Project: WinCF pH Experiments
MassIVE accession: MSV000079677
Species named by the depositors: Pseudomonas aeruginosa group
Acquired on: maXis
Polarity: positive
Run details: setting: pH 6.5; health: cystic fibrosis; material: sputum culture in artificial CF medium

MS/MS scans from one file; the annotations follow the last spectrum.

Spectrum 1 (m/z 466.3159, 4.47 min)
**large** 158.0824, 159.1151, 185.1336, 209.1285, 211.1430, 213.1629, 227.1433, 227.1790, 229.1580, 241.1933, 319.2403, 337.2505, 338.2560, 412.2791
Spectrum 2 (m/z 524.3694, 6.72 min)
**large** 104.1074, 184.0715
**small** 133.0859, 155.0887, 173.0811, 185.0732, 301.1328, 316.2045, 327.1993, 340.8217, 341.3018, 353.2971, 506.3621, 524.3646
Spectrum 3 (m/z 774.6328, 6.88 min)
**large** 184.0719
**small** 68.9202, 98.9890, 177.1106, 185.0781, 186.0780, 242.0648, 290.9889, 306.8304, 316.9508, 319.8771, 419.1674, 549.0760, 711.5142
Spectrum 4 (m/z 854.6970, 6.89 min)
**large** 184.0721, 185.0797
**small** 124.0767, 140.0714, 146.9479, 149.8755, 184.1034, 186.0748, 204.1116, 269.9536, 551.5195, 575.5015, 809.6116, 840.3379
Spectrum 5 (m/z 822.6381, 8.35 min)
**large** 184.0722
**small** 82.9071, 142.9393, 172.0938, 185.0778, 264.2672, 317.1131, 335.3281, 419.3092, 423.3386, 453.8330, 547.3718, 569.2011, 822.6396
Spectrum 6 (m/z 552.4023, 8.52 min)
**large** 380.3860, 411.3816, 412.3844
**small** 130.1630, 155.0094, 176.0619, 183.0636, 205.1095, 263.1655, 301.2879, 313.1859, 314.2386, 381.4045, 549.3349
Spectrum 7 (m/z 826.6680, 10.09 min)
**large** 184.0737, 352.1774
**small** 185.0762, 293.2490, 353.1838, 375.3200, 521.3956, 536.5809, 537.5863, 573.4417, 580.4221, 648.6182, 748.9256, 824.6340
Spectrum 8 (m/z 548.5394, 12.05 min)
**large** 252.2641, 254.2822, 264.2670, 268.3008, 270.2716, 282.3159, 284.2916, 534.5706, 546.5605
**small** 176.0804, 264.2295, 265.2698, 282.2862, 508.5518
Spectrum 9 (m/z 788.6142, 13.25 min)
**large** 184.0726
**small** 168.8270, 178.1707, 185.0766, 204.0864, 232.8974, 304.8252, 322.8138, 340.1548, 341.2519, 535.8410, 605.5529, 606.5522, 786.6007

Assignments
1 (466.3159): glycocholic acid, CC(CCC(=O)NCC(=O)O)C1CCC2C3C(O)CC4CC(O)CCC4(C)C3CC(O)C12C or a close isomer (C26H43NO6, [M+H]+). Class: Steroids and steroid derivatives.
Fragment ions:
  m/z 412.2791 C23H40O6+•
  m/z 337.2505 C24H33O+
  m/z 319.2403 C24H31+
  m/z 241.1933 C18H25+
  m/z 229.1580 C16H21O+
  m/z 227.1790 C17H23+
  m/z 227.1433 C16H19O+
  m/z 213.1629 C16H21+
Chance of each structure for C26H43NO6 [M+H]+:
  glycocholic acid, CC(CCC(=O)NCC(=O)O)C1CCC2C3C(O)CC4CC(O)CCC4(C)C3CC(O)C12C: 45%
  CC(CCC(=O)NCC(=O)O)C1CCC2C3(O)CCC4CC(O)CCC4(C)C3CC(O)C12C: 12%
  CC(CCC(=O)NCC(=O)O)C1CCC2C3CC(O)C4CC(O)CCC4(C)C3CC(O)C12C: 5%
  glycohyocholic acid, CC(CCC(=O)NCC(=O)O)C1CCC2C3C(O)C(O)C4CC(O)CCC4(C)C3CCC12C: 4%
  not listed: 34%
2 (524.3694): LPC 18:0, C26H54NO7P, [M+H]+; lysophosphatidylcholine by its class-specific fragments. The spectrum gives chain length, not branching or attachment site.
Fragment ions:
  m/z 524.3646 C26H55NO7P+ precursor
  m/z 506.3621 C26H53NO6P+ (H2O lost)
  m/z 184.0715 C9H12O4+•
  m/z 173.0811 C8H13O4+
  m/z 104.1074 C5H14NO+
3 (774.6328): Lipid: PC O-36:1 (C44H88NO7P, [M+H]+). Sum composition; the individual chains are not resolved.
Fragment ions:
  m/z 184.0719 C5H15NO4P+
4 (854.6970): Level 3: PC O-42:3 | C50H96NO7P | [M+H]+.
Fragment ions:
  m/z 575.5015 C37H67O4+
  m/z 185.0797 C9H13O4+
  m/z 184.0721 C5H15NO4P+
  m/z 146.9479 C3O5P+
  m/z 140.0714 C7H10NO2+
5 (822.6381): [M+H]+ of PC O-40:5, C48H88NO7P (rule-based lipid annotation).
Fragment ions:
  m/z 822.6396 C48H89NO7P+ precursor
  m/z 547.3718 C29H56O7P+
  m/z 317.1131 C14H22O6P+
  m/z 264.2672 C18H34N+
  m/z 184.0722 C5H15NO4P+
6 (552.4023): Level 3: LPE 23:0 | C28H58NO7P | [M+H]+.
Fragment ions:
  m/z 411.3816 C26H51O3+
  m/z 380.3860 C25H50NO+
  m/z 301.2879 C22H37+
  m/z 263.1655 C16H23O3+
  m/z 205.1095 C12H15NO2+•
  m/z 155.0094 C3H8O5P+
7 (826.6680): [M+H]+ of PC O-40:3, C48H92NO7P (rule-based lipid annotation).
Fragment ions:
  m/z 521.3956 C28H58O6P+
  m/z 293.2490 C19H33O2+
  m/z 184.0737 C5H15NO4P+
8 (548.5394): ceramide; Cer 18:1;O2/18:0; C36H71NO3; [M+H-H2O]+.
Fragment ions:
  m/z 282.3159 C19H40N+
  m/z 268.3008 C18H38N+
  m/z 264.2670 C18H34N+
  m/z 254.2822 C17H36N+
9 (788.6142): [M+H]+ of PC 36:1, C44H86NO8P (rule-based lipid annotation).
Fragment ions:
  m/z 204.0864 C8H14NO5+
  m/z 184.0726 C5H15NO4P+
